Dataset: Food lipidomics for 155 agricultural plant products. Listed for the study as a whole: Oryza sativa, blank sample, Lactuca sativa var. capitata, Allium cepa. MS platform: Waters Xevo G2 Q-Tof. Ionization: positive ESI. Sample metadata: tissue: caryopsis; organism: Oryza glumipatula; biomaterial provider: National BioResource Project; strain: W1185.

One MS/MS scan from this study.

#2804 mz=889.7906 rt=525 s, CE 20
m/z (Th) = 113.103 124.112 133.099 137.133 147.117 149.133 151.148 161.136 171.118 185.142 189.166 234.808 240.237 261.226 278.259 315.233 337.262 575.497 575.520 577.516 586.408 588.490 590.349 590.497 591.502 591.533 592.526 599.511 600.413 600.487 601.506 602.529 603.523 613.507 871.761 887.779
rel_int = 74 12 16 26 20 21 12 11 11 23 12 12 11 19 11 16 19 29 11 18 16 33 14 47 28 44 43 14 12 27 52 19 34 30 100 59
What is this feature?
The ion is C55H105N2O6+. This ion alone may not settle the call. Confidence 0.92.
Assigned peaks: 592.526 C37H70NO4+ | 591.502 C37H67O5+ | 575.520 C34H71O6+ | 575.497 C32H67N2O6+ | 315.233 C21H31O2+ | 171.118 C13H15+ | 151.148 C11H19+ | 149.133 C11H17+ | 147.117 C11H15+ | 137.133 C10H17+ | 124.112 C8H14N+
